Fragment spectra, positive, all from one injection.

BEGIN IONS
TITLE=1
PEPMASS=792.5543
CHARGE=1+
733.518 3
651.536 100 C43H71O4+
385.274 5 C25H37O3+
354.281 7 C24H36NO+
341.306 10 C21H41O3+
310.311 4
267.269 5 C18H35O+
201.165 3
185.134 2
184.074 6 C5H15NO4P+
183.116 2
173.132 2
171.117 2
161.132 2
159.117 4 C12H15+
157.101 3
147.117 3
146.982 2
145.101 6 C11H13+
143.086 3
137.132 3
133.102 4 C10H13+
131.086 8 C10H11+
129.070 3
123.117 3
121.101 3
119.086 7 C9H11+
117.070 5 C9H9+
111.117 2
109.101 7 C8H13+
107.086 5 C8H11+
105.070 6 C8H9+
97.101 4 C7H13+
95.085 11 C7H11+
93.070 6 C7H9+
91.054 8 C7H7+
END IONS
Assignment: Ion formula C45H79NO8P+; adduct and structure open. Estimated probability 0.99. Retention time: 20.6 min.

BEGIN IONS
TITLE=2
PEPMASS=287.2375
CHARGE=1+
270.090 3
269.226 100 C20H29+ loss of H2O
259.321 9
255.234 2
251.242 1
245.212 10
243.247 4
241.170 3
229.259 10
227.272 7
217.155 4
215.211 3
213.179 11
205.224 2
199.240 4
191.235 1
189.169 4
185.230 3
177.145 3
173.179 2
163.204 6
161.135 6
155.166 1
151.110 3
149.110 4
147.099 3
135.132 4
133.154 2
123.115 3
END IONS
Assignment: Ion formula C20H31O+; adduct and structure open. Estimated probability 0.94. Retention time: 8.6 min.

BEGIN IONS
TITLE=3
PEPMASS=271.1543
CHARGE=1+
271.151 3
209.118 3
177.113 1
165.091 34 C10H13O2+
147.081 7 C10H11O+
133.086 13 C6H13O3+
121.065 100 C8H9O+
119.086 1
119.050 2
103.054 1
93.070 8 C7H9+
91.054 2
END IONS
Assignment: Ion formula C14H23O5+; adduct and structure open. Estimated probability 1.00. Retention time: 6.2 min.

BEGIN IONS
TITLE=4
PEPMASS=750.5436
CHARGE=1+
609.525 71 C41H69O3+
390.277 13 C20H41NO4P+
387.289 11 C25H39O3+
369.278 4
361.275 33 C23H37O3+
354.279 32 C24H36NO+
299.297 4
292.300 7 C20H38N+
269.227 4
203.180 7 C15H23+
187.149 3
185.132 4 C14H17+
184.074 100 C5H15NO4P+
171.117 5 C13H15+
161.134 4 C12H17+
159.117 7 C12H15+
157.101 5 C12H13+
147.117 5 C11H15+
145.102 8 C11H13+
135.117 5 C10H15+
133.101 9 C10H13+
131.086 9 C10H11+
129.070 4 C10H9+
129.055 4 C6H9O3+
123.117 4
121.101 10 C9H13+
119.086 13 C9H11+
117.070 6 C9H9+
113.133 3
109.101 6 C8H13+
107.085 9 C8H11+
105.070 9 C8H9+
99.117 5 C7H15+
95.085 10 C7H11+
93.070 8 C7H9+
91.054 11 C7H7+
END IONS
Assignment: Ion formula C43H77NO7P+; adduct and structure open. Class: Glycerophospholipids. Estimated probability 0.99. Retention time: 19.9 min.

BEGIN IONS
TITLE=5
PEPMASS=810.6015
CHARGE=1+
751.581 12
750.619 12
749.684 1
627.597 2
626.696 1
526.357 1
524.393 2
184.060 100 C8H10NO4+
END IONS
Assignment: Lipid PC 38:4 (C46H84NO8P, [M+H]+); chains and positions are not fixed. Estimated probability 0.94. Retention time: 20.4 min.

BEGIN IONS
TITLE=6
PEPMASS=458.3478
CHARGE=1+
441.323 8
335.259 2
315.181 100 C16H27O6+
291.232 43
273.222 2
271.154 9 C14H23O5+
247.206 31 C17H27O+
227.128 11 C12H19O4+
221.140 1
209.117 32 C12H17O3+
193.124 1
191.107 2
183.102 1 C10H15O3+
177.113 15
167.108 1
165.091 79 C10H13O2+
163.112 3
149.096 3
147.081 11 C10H11O+
133.086 81
121.065 66 C8H9O+
119.049 1
103.039 3
93.069 3 C7H9+
END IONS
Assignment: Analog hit: MG 18:3 | [M+NH4]+ | delta +88.0524 | +C4H8O2. Likely C25H44O6, observed as [M+NH4]+. Treat the relationship as a lead only. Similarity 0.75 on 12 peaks. Retention time: 6.8 min.

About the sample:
Organism: Homo sapiens
Mass spectrometer: LTQ Velos ETD
Sample: method: lipidomics LC-MS/MS positive mode; clinical group: reference population (no known metabolic disease); material: cerebrospinal fluid
Study: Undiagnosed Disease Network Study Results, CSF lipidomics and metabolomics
